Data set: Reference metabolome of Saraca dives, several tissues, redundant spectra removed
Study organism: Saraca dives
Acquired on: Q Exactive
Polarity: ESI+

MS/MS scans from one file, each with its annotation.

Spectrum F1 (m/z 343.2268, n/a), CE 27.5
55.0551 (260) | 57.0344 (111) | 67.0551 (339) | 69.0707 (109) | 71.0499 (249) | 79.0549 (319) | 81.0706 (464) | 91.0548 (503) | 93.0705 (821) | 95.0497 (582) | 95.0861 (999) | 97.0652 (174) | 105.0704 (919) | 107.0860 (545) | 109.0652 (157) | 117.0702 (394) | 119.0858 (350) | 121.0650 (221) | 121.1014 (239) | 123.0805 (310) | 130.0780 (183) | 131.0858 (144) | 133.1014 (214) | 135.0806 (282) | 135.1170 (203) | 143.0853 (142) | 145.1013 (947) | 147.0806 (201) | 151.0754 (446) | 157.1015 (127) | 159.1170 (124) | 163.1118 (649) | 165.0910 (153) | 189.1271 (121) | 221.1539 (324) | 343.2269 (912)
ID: The ion is C22H31O3+.
Assigned peaks: m/z 343.2269 precursor; m/z 221.1539 C14H21O2+ (loss of C8H10O); m/z 189.1271 C13H17O+ (loss of C9H14O2); m/z 165.0910 C10H13O2+ (loss of C12H18O); m/z 163.1118 C11H15O+ (loss of C11H16O2); m/z 159.1170 C12H15+ (loss of C10H16O3); m/z 157.1015 C12H13+ (loss of C10H18O3); m/z 151.0754 C9H11O2+ (loss of C13H20O); m/z 147.0806 C10H11O+ (loss of C12H20O2); m/z 145.1013 C11H13+ (loss of C11H18O3); m/z 143.0853 C11H11+; m/z 135.1170 C10H15+; m/z 135.0806 C9H11O+; m/z 133.1014 C10H13+; m/z 131.0858 C10H11+; m/z 130.0780 C10H10+•; m/z 123.0805 C8H11O+; m/z 121.1014 C9H13+; m/z 121.0650 C8H9O+; m/z 119.0858 C9H11+; m/z 117.0702 C9H9+; m/z 109.0652 C7H9O+; m/z 107.0860 C8H11+; m/z 105.0704 C8H9+; m/z 97.0652 C6H9O+; m/z 95.0861 C7H11+; m/z 95.0497 C6H7O+; m/z 93.0705 C7H9+; m/z 91.0548 C7H7+; m/z 81.0706 C6H9+; m/z 79.0549 C6H7+; m/z 71.0499 C4H7O+; m/z 69.0707 C5H9+; m/z 67.0551 C5H7+; m/z 57.0344 C3H5O+; m/z 55.0551 C4H7+

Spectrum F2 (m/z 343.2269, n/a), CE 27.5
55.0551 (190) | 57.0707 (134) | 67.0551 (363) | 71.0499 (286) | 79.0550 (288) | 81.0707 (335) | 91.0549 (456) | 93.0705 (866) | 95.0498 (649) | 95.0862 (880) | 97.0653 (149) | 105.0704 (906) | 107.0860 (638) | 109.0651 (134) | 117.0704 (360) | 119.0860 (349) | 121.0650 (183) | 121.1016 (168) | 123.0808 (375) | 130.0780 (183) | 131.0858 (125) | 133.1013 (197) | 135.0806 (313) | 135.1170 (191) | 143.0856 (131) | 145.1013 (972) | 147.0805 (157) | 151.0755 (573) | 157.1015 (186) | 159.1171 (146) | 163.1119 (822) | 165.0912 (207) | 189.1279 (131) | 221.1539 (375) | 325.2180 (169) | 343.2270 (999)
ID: The ion is C22H31O3+.
Assigned peaks: m/z 343.2270 precursor; m/z 221.1539 C14H21O2+ (loss of C8H10O); m/z 189.1279 C13H17O+ (loss of C9H14O2); m/z 165.0912 C10H13O2+ (loss of C12H18O); m/z 163.1119 C11H15O+ (loss of C11H16O2); m/z 159.1171 C12H15+ (loss of C10H16O3); m/z 157.1015 C12H13+ (loss of C10H18O3); m/z 151.0755 C9H11O2+ (loss of C13H20O); m/z 147.0805 C10H11O+ (loss of C12H20O2); m/z 145.1013 C11H13+ (loss of C11H18O3); m/z 143.0856 C11H11+; m/z 135.1170 C10H15+; m/z 135.0806 C9H11O+; m/z 133.1013 C10H13+; m/z 131.0858 C10H11+; m/z 130.0780 C10H10+•; m/z 123.0808 C8H11O+; m/z 121.1016 C9H13+; m/z 121.0650 C8H9O+; m/z 119.0860 C9H11+; m/z 117.0704 C9H9+; m/z 109.0651 C7H9O+; m/z 107.0860 C8H11+; m/z 105.0704 C8H9+; m/z 97.0653 C6H9O+; m/z 95.0862 C7H11+; m/z 95.0498 C6H7O+; m/z 93.0705 C7H9+; m/z 91.0549 C7H7+; m/z 81.0707 C6H9+; m/z 79.0550 C6H7+; m/z 71.0499 C4H7O+; m/z 67.0551 C5H7+; m/z 57.0707 C4H9+; m/z 55.0551 C4H7+

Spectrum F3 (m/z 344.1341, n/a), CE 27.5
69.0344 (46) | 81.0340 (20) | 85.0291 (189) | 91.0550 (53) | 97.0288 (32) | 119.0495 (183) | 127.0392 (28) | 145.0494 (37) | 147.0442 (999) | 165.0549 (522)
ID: Likely formula C15H18O8 ([M+NH4]+, ion C15H22NO8+). Likely class: Organooxygen compounds.
Chance of each structure for C15H18O8 [M+NH4]+: O=C(O)C=Cc1ccc(OC2OC(CO)C(O)C(O)C2O)cc1: 30%; Coumaroyl Hexoside, O=C(C=Cc1ccc(O)cc1)OC1OC(CO)C(O)C(O)C1O: 8%; O=C(O)C=Cc1ccccc1OC1OC(CO)C(O)C(O)C1O: 5%; other: 57%
Assigned peaks: m/z 165.0549 C9H9O3+ (loss of C6H13NO5); m/z 147.0442 C9H7O2+ (loss of C6H15NO6); m/z 119.0495 C8H7O+; m/z 91.0550 C7H7+; m/z 85.0291 C4H5O2+; m/z 69.0344 C4H5O+

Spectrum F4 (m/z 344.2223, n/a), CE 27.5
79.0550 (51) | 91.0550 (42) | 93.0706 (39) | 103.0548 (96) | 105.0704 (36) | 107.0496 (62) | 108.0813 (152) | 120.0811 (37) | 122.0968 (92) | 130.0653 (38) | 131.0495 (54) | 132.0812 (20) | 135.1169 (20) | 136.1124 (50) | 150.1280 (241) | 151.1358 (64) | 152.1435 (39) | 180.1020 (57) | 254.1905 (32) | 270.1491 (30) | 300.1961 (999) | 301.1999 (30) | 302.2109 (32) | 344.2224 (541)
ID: The ion is C21H30NO3+.
Assigned peaks: m/z 344.2224 precursor; m/z 300.1961 C19H26NO2+ (loss of C2H4O); m/z 180.1020 C10H14NO2+ (loss of C11H16O); m/z 150.1280 C10H16N+ (loss of C11H14O3); m/z 136.1124 C9H14N+; m/z 131.0495 C9H7O+; m/z 122.0968 C8H12N+; m/z 108.0813 C7H10N+; m/z 107.0496 C7H7O+; m/z 103.0548 C8H7+; m/z 91.0550 C7H7+; m/z 79.0550 C6H7+

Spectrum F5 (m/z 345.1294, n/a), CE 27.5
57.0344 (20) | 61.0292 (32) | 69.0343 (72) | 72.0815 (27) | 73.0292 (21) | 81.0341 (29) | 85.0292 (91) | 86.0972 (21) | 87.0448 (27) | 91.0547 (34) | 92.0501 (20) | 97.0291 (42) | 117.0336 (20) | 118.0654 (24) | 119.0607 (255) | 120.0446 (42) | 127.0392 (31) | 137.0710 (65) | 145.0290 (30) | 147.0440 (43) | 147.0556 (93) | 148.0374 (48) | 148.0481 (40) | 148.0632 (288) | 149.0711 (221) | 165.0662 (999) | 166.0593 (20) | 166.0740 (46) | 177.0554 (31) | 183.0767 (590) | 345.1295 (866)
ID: Likely formula C14H20N2O8 ([M+H]+, ion C14H21N2O8+).
Assigned peaks: m/z 345.1295 precursor; m/z 183.0767 C8H11N2O3+ (loss of C6H10O5); m/z 165.0662 C8H9N2O2+ (loss of C6H12O6); m/z 149.0711 C8H9N2O+ (loss of C6H12O7); m/z 148.0632 C8H8N2O+•; m/z 147.0556 C8H7N2O+ (loss of C6H14O7); m/z 147.0440 C9H7O2+ (loss of C5H14N2O6); m/z 137.0710 C7H9N2O+; m/z 120.0446 C7H6NO+; m/z 119.0607 C7H7N2+; m/z 97.0291 C5H5O2+; m/z 85.0292 C4H5O2+; m/z 69.0343 C4H5O+

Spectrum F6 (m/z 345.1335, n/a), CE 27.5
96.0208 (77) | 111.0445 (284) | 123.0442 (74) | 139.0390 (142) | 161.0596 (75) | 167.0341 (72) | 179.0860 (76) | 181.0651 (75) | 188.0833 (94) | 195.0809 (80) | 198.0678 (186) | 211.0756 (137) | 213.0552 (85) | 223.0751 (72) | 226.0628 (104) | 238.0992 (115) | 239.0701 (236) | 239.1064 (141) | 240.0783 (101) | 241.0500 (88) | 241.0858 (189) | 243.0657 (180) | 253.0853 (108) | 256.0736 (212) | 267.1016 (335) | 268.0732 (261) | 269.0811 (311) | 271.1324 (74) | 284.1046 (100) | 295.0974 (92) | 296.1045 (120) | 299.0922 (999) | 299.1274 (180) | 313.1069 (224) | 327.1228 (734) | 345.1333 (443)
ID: Likely formula C19H20O6 ([M+H]+, ion C19H21O6+). Likely class: 2-arylbenzofuran flavonoids.
Assigned peaks: m/z 345.1333 precursor; m/z 327.1228 C19H19O5+ (loss of H2O); m/z 313.1069 C18H17O5+ (loss of CH4O); m/z 299.1274 C18H19O4+ (loss of CH2O2); m/z 299.0922 C17H15O5+ (loss of C2H6O); m/z 296.1045 C18H16O4+•; m/z 295.0974 C18H15O4+ (loss of CH6O2); m/z 284.1046 C17H16O4+•; m/z 271.1324 C17H19O3+ (loss of C2H2O3); m/z 269.0811 C16H13O4+ (loss of C3H8O2); m/z 268.0732 C16H12O4+•; m/z 267.1016 C17H15O3+ (loss of C2H6O3); m/z 256.0736 C15H12O4+•; m/z 243.0657 C14H11O4+ (loss of C5H10O2); m/z 241.0858 C15H13O3+ (loss of C4H8O3); m/z 241.0500 C14H9O4+ (loss of C5H12O2); m/z 240.0783 C15H12O3+•; m/z 239.1064 C16H15O2+ (loss of C3H6O4); m/z 239.0701 C15H11O3+ (loss of C4H10O3); m/z 238.0992 C16H14O2+•; m/z 226.0628 C14H10O3+•; m/z 223.0751 C15H11O2+ (loss of C4H10O4); m/z 213.0552 C13H9O3+ (loss of C6H12O3); m/z 211.0756 C14H11O2+ (loss of C5H10O4); m/z 198.0678 C13H10O2+•; m/z 195.0809 C14H11O+ (loss of C5H10O5); m/z 181.0651 C13H9O+ (loss of C6H12O5); m/z 179.0860 C14H11+ (loss of C5H10O6); m/z 167.0341 C8H7O4+ (loss of C11H14O2); m/z 161.0596 C10H9O2+ (loss of C9H12O4); m/z 139.0390 C7H7O3+; m/z 123.0442 C7H7O2+; m/z 111.0445 C6H7O2+

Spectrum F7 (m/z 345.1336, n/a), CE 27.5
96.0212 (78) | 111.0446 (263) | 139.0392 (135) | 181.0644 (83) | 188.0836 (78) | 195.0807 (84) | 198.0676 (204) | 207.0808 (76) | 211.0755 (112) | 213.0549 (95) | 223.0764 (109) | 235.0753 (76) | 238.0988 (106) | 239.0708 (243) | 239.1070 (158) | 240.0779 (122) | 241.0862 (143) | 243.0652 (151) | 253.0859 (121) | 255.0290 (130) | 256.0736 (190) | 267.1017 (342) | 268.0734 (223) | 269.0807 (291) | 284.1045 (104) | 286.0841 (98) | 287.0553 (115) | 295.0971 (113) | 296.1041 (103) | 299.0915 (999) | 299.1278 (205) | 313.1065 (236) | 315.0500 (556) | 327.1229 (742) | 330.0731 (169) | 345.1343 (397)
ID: Likely formula C19H20O6 ([M+H]+, ion C19H21O6+). Likely class: 2-arylbenzofuran flavonoids.
Assigned peaks: m/z 345.1343 precursor; m/z 327.1229 C19H19O5+ (loss of H2O); m/z 313.1065 C18H17O5+ (loss of CH4O); m/z 299.1278 C18H19O4+ (loss of CH2O2); m/z 299.0915 C17H15O5+ (loss of C2H6O); m/z 296.1041 C18H16O4+•; m/z 295.0971 C18H15O4+ (loss of CH6O2); m/z 287.0553 C15H11O6+ (loss of C4H10); m/z 284.1045 C17H16O4+•; m/z 269.0807 C16H13O4+ (loss of C3H8O2); m/z 268.0734 C16H12O4+•; m/z 267.1017 C17H15O3+ (loss of C2H6O3); m/z 256.0736 C15H12O4+•; m/z 253.0859 C16H13O3+ (loss of C3H8O3); m/z 243.0652 C14H11O4+ (loss of C5H10O2); m/z 241.0862 C15H13O3+ (loss of C4H8O3); m/z 240.0779 C15H12O3+•; m/z 239.1070 C16H15O2+ (loss of C3H6O4); m/z 239.0708 C15H11O3+ (loss of C4H10O3); m/z 238.0988 C16H14O2+•; m/z 235.0753 C16H11O2+ (loss of C3H10O4); m/z 223.0764 C15H11O2+ (loss of C4H10O4); m/z 213.0549 C13H9O3+ (loss of C6H12O3); m/z 211.0755 C14H11O2+ (loss of C5H10O4); m/z 207.0808 C15H11O+ (loss of C4H10O5); m/z 198.0676 C13H10O2+•; m/z 195.0807 C14H11O+ (loss of C5H10O5); m/z 181.0644 C13H9O+ (loss of C6H12O5); m/z 139.0392 C7H7O3+; m/z 111.0446 C6H7O2+

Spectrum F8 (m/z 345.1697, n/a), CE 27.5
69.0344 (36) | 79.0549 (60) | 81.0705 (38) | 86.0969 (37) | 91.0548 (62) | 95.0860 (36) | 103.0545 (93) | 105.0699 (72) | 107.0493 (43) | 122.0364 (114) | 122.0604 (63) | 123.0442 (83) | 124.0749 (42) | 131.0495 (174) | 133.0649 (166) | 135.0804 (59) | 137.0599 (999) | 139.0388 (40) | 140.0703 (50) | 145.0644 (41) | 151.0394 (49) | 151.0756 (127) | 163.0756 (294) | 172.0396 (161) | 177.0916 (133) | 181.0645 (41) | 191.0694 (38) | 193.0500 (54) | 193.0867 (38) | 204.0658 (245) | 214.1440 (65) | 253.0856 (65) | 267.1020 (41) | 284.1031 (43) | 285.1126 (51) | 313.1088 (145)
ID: The ion is C20H25O5+.
Assigned peaks: m/z 285.1126 C17H17O4+ (loss of C3H8O); m/z 267.1020 C17H15O3+ (loss of C3H10O2); m/z 193.0500 C10H9O4+ (loss of C10H16O); m/z 181.0645 C13H9O+ (loss of C7H16O4); m/z 177.0916 C11H13O2+ (loss of C9H12O3); m/z 163.0756 C10H11O2+ (loss of C10H14O3); m/z 151.0756 C9H11O2+ (loss of C11H14O3); m/z 151.0394 C8H7O3+ (loss of C12H18O2); m/z 145.0644 C10H9O+; m/z 139.0388 C7H7O3+; m/z 137.0599 C8H9O2+; m/z 135.0804 C9H11O+; m/z 133.0649 C9H9O+; m/z 131.0495 C9H7O+; m/z 123.0442 C7H7O2+; m/z 122.0364 C7H6O2+•; m/z 107.0493 C7H7O+; m/z 105.0699 C8H9+; m/z 103.0545 C8H7+; m/z 91.0548 C7H7+; m/z 79.0549 C6H7+

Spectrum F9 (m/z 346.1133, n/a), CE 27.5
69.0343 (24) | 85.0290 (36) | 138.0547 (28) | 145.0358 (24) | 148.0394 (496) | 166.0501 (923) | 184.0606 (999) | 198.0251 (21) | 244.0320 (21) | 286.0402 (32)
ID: The ion is C14H20NO9+.
Assigned peaks: m/z 184.0606 C8H10NO4+ (loss of C6H10O5); m/z 166.0501 C8H8NO3+ (loss of C6H12O6); m/z 148.0394 C8H6NO2+ (loss of C6H14O7)

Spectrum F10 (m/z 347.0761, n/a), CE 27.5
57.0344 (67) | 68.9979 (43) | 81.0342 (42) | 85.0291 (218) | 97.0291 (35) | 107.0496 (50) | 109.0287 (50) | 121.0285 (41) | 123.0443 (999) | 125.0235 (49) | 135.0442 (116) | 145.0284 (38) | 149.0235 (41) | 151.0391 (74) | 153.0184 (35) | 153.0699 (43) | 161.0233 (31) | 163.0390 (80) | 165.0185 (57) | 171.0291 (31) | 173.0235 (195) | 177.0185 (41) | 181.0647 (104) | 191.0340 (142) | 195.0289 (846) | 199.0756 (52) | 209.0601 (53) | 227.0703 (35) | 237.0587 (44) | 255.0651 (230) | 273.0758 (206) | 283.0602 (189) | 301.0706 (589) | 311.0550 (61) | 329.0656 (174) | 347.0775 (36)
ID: Likely formula C17H14O8 ([M+H]+, ion C17H15O8+).
Assigned peaks: m/z 347.0775 precursor; m/z 329.0656 C17H13O7+ (loss of H2O); m/z 311.0550 C17H11O6+ (loss of 2 H2O); m/z 301.0706 C16H13O6+ (loss of CH2O2); m/z 283.0602 C16H11O5+ (loss of CH2O2 + H2O); m/z 273.0758 C15H13O5+ (loss of C2H2O3); m/z 255.0651 C15H11O4+ (loss of C2H4O4); m/z 209.0601 C14H9O2+ (loss of C3H6O6); m/z 199.0756 C13H11O2+ (loss of C4H4O6); m/z 195.0289 C9H7O5+ (loss of C8H8O3); m/z 191.0340 C10H7O4+ (loss of C7H8O4); m/z 181.0647 C13H9O+ (loss of C4H6O7); m/z 177.0185 C9H5O4+ (loss of C8H10O4); m/z 165.0185 C8H5O4+ (loss of C9H10O4); m/z 163.0390 C9H7O3+ (loss of C8H8O5); m/z 153.0699 C12H9+ (loss of C5H6O8); m/z 151.0391 C8H7O3+ (loss of C9H8O5); m/z 149.0235 C8H5O3+ (loss of C9H10O5); m/z 135.0442 C8H7O2+; m/z 125.0235 C6H5O3+; m/z 123.0443 C7H7O2+; m/z 121.0285 C7H5O2+; m/z 109.0287 C6H5O2+; m/z 107.0496 C7H7O+; m/z 85.0291 C4H5O2+; m/z 81.0342 C5H5O+; m/z 68.9979 C3HO2+; m/z 57.0344 C3H5O+

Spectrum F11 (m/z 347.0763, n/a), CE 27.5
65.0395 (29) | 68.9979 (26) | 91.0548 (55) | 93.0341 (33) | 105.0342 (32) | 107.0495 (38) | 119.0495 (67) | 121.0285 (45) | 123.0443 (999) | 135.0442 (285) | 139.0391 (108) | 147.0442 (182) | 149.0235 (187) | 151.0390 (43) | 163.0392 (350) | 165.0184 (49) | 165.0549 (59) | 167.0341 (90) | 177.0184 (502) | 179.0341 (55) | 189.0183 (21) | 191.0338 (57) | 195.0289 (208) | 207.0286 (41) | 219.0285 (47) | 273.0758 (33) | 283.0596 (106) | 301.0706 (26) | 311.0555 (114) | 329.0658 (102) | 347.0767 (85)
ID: The ion is C17H15O8+.
Assigned peaks: m/z 347.0767 precursor; m/z 329.0658 C17H13O7+ (loss of H2O); m/z 311.0555 C17H11O6+ (loss of 2 H2O); m/z 283.0596 C16H11O5+ (loss of CH2O2 + H2O); m/z 219.0285 C11H7O5+ (loss of C6H8O3); m/z 207.0286 C10H7O5+ (loss of C7H8O3); m/z 195.0289 C9H7O5+ (loss of C8H8O3); m/z 191.0338 C10H7O4+ (loss of C7H8O4); m/z 179.0341 C9H7O4+ (loss of C8H8O4); m/z 177.0184 C9H5O4+ (loss of C8H10O4); m/z 167.0341 C8H7O4+ (loss of C9H8O4); m/z 165.0549 C9H9O3+ (loss of C8H6O5); m/z 165.0184 C8H5O4+ (loss of C9H10O4); m/z 163.0392 C9H7O3+ (loss of C8H8O5); m/z 151.0390 C8H7O3+ (loss of C9H8O5); m/z 149.0235 C8H5O3+ (loss of C9H10O5); m/z 147.0442 C9H7O2+; m/z 139.0391 C7H7O3+; m/z 135.0442 C8H7O2+; m/z 123.0443 C7H7O2+; m/z 121.0285 C7H5O2+; m/z 119.0495 C8H7O+; m/z 91.0548 C7H7+

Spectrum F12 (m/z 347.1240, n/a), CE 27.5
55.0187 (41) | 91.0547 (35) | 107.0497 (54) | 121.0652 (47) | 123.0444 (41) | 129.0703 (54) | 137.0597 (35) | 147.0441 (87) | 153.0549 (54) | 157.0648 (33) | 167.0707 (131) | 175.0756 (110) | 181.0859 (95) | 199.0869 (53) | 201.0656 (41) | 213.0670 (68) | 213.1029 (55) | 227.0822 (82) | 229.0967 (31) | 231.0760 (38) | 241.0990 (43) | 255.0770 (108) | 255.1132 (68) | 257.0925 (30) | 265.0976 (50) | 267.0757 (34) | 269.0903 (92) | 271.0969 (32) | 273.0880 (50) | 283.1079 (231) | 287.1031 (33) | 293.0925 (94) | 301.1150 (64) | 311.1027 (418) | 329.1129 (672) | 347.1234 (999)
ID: Likely formula C17H18N2O6 ([M+H]+, ion C17H19N2O6+).
Assigned peaks: m/z 347.1234 precursor; m/z 329.1129 C17H17N2O5+ (loss of H2O); m/z 311.1027 C17H15N2O4+ (loss of 2 H2O); m/z 293.0925 C17H13N2O3+ (loss of 3 H2O); m/z 287.1031 C15H15N2O4+ (loss of C2H4O2); m/z 283.1079 C16H15N2O3+ (loss of CH2O2 + H2O); m/z 273.0880 C14H13N2O4+ (loss of C3H6O2); m/z 271.0969 C16H15O4+ (loss of CH4N2O2); m/z 269.0903 C12H15NO6+•; m/z 265.0976 C16H13N2O2+ (loss of CH6O4); m/z 257.0925 C14H13N2O3+ (loss of C3H6O3); m/z 255.1132 C15H15N2O2+ (loss of C2H4O4); m/z 255.0770 C14H11N2O3+ (loss of C3H8O3); m/z 231.0760 C12H11N2O3+ (loss of C5H8O3); m/z 229.0967 C13H13N2O2+ (loss of C4H6O4); m/z 227.0822 C13H11N2O2+ (loss of C4H8O4); m/z 213.1029 C13H13N2O+ (loss of C4H6O5); m/z 213.0670 C12H9N2O2+ (loss of C5H10O4); m/z 201.0656 C11H9N2O2+ (loss of C6H10O4); m/z 199.0869 C12H11N2O+ (loss of C5H8O5); m/z 181.0859 C10H13O3+ (loss of C7H6N2O3); m/z 175.0756 C11H11O2+ (loss of C6H8N2O4); m/z 167.0707 C9H11O3+ (loss of C8H8N2O3); m/z 157.0648 C11H9O+ (loss of C6H10N2O5); m/z 153.0549 C8H9O3+ (loss of C9H10N2O3); m/z 147.0441 C9H7O2+; m/z 137.0597 C8H9O2+; m/z 129.0703 C10H9+; m/z 123.0444 C7H7O2+; m/z 121.0652 C8H9O+; m/z 107.0497 C7H7O+; m/z 91.0547 C7H7+; m/z 55.0187 C3H3O+

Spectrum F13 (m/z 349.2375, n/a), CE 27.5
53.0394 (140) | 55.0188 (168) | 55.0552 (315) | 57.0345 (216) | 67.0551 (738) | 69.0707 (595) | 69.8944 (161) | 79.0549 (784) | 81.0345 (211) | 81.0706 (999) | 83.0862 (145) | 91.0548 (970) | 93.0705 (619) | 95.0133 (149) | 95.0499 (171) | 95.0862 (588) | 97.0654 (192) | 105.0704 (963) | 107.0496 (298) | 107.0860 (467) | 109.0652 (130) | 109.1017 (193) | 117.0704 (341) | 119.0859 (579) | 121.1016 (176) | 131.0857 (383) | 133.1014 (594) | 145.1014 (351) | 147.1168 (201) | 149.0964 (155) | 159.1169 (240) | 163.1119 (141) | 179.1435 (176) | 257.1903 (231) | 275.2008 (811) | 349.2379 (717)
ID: The ion is C21H33O4+.
Chance of each structure for C21H34O5 [M+H-H2O]+: CCC=CCC1C(=O)C=CC1CCCCCCCC(=O)OCC(O)CO: 38%; other: 62%
Assigned peaks: m/z 349.2379 precursor; m/z 275.2008 C18H27O2+ (loss of C3H6O2); m/z 257.1903 C18H25O+ (loss of C3H8O3); m/z 179.1435 C12H19O+ (loss of C9H14O3); m/z 163.1119 C11H15O+ (loss of C10H18O3); m/z 159.1169 C12H15+ (loss of C9H18O4); m/z 149.0964 C10H13O+; m/z 147.1168 C11H15+; m/z 145.1014 C11H13+; m/z 133.1014 C10H13+; m/z 131.0857 C10H11+; m/z 121.1016 C9H13+; m/z 119.0859 C9H11+; m/z 117.0704 C9H9+; m/z 109.1017 C8H13+; m/z 109.0652 C7H9O+; m/z 107.0860 C8H11+; m/z 107.0496 C7H7O+; m/z 105.0704 C8H9+; m/z 97.0654 C6H9O+; m/z 95.0862 C7H11+; m/z 95.0499 C6H7O+; m/z 95.0133 C5H3O2+; m/z 93.0705 C7H9+; m/z 91.0548 C7H7+; m/z 83.0862 C6H11+; m/z 81.0706 C6H9+; m/z 81.0345 C5H5O+; m/z 79.0549 C6H7+; m/z 69.0707 C5H9+; m/z 67.0551 C5H7+; m/z 57.0345 C3H5O+; m/z 55.0552 C4H7+; m/z 55.0188 C3H3O+; m/z 53.0394 C4H5+

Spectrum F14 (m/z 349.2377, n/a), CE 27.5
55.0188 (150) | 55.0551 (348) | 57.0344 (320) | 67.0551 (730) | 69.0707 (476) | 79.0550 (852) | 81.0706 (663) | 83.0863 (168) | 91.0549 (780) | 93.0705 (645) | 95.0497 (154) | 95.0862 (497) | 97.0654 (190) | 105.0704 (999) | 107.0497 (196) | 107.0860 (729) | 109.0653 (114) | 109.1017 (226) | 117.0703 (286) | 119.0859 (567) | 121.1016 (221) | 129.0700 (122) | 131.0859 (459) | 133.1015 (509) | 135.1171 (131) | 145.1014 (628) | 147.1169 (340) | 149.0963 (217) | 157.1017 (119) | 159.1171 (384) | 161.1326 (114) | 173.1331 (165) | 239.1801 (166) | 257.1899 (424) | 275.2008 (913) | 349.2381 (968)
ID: The ion is C21H33O4+.
Chance of each structure for C21H34O5 [M+H-H2O]+: CCC=CCC1C(=O)C=CC1CCCCCCCC(=O)OCC(O)CO: 38%; other: 62%
Assigned peaks: m/z 349.2381 precursor; m/z 275.2008 C18H27O2+ (loss of C3H6O2); m/z 257.1899 C18H25O+ (loss of C3H8O3); m/z 239.1801 C18H23+ (loss of C3H10O4); m/z 173.1331 C13H17+ (loss of C8H16O4); m/z 161.1326 C12H17+ (loss of C9H16O4); m/z 159.1171 C12H15+ (loss of C9H18O4); m/z 157.1017 C12H13+ (loss of C9H20O4); m/z 149.0963 C10H13O+; m/z 147.1169 C11H15+; m/z 145.1014 C11H13+; m/z 135.1171 C10H15+; m/z 133.1015 C10H13+; m/z 131.0859 C10H11+; m/z 129.0700 C10H9+; m/z 121.1016 C9H13+; m/z 119.0859 C9H11+; m/z 117.0703 C9H9+; m/z 109.1017 C8H13+; m/z 109.0653 C7H9O+; m/z 107.0860 C8H11+; m/z 107.0497 C7H7O+; m/z 105.0704 C8H9+; m/z 97.0654 C6H9O+; m/z 95.0862 C7H11+; m/z 95.0497 C6H7O+; m/z 93.0705 C7H9+; m/z 91.0549 C7H7+; m/z 83.0863 C6H11+; m/z 81.0706 C6H9+; m/z 79.0550 C6H7+; m/z 69.0707 C5H9+; m/z 67.0551 C5H7+; m/z 57.0344 C3H5O+; m/z 55.0551 C4H7+; m/z 55.0188 C3H3O+

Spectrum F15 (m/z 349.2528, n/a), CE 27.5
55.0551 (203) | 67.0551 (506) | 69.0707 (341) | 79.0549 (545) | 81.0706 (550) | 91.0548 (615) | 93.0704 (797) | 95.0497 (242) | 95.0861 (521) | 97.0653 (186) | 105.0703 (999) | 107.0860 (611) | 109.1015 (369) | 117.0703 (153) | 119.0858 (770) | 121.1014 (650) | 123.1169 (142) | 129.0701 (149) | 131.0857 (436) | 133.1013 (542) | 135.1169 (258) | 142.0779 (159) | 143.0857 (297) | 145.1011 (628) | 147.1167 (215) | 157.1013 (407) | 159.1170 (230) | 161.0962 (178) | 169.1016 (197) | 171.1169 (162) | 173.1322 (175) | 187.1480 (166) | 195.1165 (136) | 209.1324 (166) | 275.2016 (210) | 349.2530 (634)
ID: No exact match. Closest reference: 21,21-O-dihydroophiobolin G, CC(C)=CC=CC(C)C1CCC2(C)CC3C(C)=CC(=O)C3C(CO)=CCC12 ([M+H-H2O]+ 351.2682), shifted by -2.0157 (-H2). Ion formula C25H33O+. The formula is firmer than the structure.
Assigned peaks: m/z 349.2530 precursor; m/z 209.1324 C16H17+ (loss of C9H16O); m/z 195.1165 C15H15+ (loss of C10H18O); m/z 173.1322 C13H17+ (loss of C12H16O); m/z 171.1169 C13H15+ (loss of C12H18O); m/z 169.1016 C13H13+ (loss of C12H20O); m/z 159.1170 C12H15+ (loss of C13H18O); m/z 157.1013 C12H13+ (loss of C13H20O); m/z 147.1167 C11H15+; m/z 145.1011 C11H13+; m/z 143.0857 C11H11+; m/z 142.0779 C11H10+•; m/z 135.1169 C10H15+; m/z 133.1013 C10H13+; m/z 131.0857 C10H11+; m/z 129.0701 C10H9+; m/z 121.1014 C9H13+; m/z 119.0858 C9H11+; m/z 117.0703 C9H9+; m/z 109.1015 C8H13+; m/z 107.0860 C8H11+; m/z 105.0703 C8H9+; m/z 97.0653 C6H9O+; m/z 95.0861 C7H11+; m/z 95.0497 C6H7O+; m/z 93.0704 C7H9+; m/z 91.0548 C7H7+; m/z 81.0706 C6H9+; m/z 79.0549 C6H7+; m/z 69.0707 C5H9+; m/z 67.0551 C5H7+; m/z 55.0551 C4H7+

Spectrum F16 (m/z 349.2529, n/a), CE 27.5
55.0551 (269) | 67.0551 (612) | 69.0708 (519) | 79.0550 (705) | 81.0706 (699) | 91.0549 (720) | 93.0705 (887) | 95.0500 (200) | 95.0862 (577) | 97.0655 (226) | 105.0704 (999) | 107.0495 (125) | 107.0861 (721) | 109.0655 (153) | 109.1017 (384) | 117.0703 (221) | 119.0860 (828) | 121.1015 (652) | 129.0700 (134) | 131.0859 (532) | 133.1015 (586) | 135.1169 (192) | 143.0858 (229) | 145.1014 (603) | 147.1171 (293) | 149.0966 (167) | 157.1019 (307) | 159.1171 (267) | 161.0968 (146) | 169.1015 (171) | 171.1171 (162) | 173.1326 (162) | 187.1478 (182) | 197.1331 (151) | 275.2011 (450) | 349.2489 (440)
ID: The ion is C25H33O+.
Chance of each structure: CC(C=O)=CC=CC=C(C)C=CC=C(C)C=CC1C(C)=CC(O)CC1(C)C as [M+H-H2O]+: 9%; CC(C=O)=CC=CC=C(C)C=CC=C(C)C=CC1C(C)=CC=CC1(C)C as [M+H]+ (in silico): 4%; CC(C)=CC=CC(C)=CC=CC(C)=CC=CC=C(C)C=CC=C(C)C=O as [M+H]+ (in silico): 3%; other: 84%
Assigned peaks: m/z 197.1331 C15H17+ (loss of C10H16O); m/z 187.1478 C14H19+ (loss of C11H14O); m/z 173.1326 C13H17+ (loss of C12H16O); m/z 171.1171 C13H15+ (loss of C12H18O); m/z 169.1015 C13H13+ (loss of C12H20O); m/z 161.0968 C11H13O+ (loss of C14H20); m/z 159.1171 C12H15+ (loss of C13H18O); m/z 157.1019 C12H13+ (loss of C13H20O); m/z 149.0966 C10H13O+; m/z 147.1171 C11H15+; m/z 145.1014 C11H13+; m/z 143.0858 C11H11+; m/z 135.1169 C10H15+; m/z 133.1015 C10H13+; m/z 131.0859 C10H11+; m/z 129.0700 C10H9+; m/z 121.1015 C9H13+; m/z 119.0860 C9H11+; m/z 117.0703 C9H9+; m/z 109.1017 C8H13+; m/z 109.0655 C7H9O+; m/z 107.0861 C8H11+; m/z 107.0495 C7H7O+; m/z 105.0704 C8H9+; m/z 97.0655 C6H9O+; m/z 95.0862 C7H11+; m/z 95.0500 C6H7O+; m/z 93.0705 C7H9+; m/z 91.0549 C7H7+; m/z 81.0706 C6H9+; m/z 79.0550 C6H7+; m/z 69.0708 C5H9+; m/z 67.0551 C5H7+; m/z 55.0551 C4H7+

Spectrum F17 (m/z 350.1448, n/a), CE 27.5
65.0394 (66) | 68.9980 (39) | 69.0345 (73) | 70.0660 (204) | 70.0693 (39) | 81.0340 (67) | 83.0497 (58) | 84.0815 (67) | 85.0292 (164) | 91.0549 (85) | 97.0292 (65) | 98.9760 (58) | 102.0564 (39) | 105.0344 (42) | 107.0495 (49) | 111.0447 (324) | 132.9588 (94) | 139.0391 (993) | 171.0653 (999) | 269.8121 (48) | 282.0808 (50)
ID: The ion is C14H24NO9+. Likely class: Organooxygen compounds.
Assigned peaks: m/z 171.0653 C8H11O4+ (loss of C6H13NO5); m/z 139.0391 C7H7O3+; m/z 111.0447 C6H7O2+; m/z 107.0495 C7H7O+; m/z 105.0344 C7H5O+; m/z 97.0292 C5H5O2+; m/z 91.0549 C7H7+; m/z 85.0292 C4H5O2+; m/z 83.0497 C5H7O+; m/z 81.0340 C5H5O+; m/z 69.0345 C4H5O+; m/z 65.0394 C5H5+

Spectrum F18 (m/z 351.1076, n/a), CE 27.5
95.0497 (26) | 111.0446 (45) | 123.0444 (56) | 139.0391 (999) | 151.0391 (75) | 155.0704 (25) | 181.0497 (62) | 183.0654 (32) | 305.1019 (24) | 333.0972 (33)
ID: The ion is C17H19O8+.
Assigned peaks: m/z 181.0497 C9H9O4+ (loss of C8H10O4); m/z 151.0391 C8H7O3+; m/z 139.0391 C7H7O3+; m/z 123.0444 C7H7O2+; m/z 111.0446 C6H7O2+
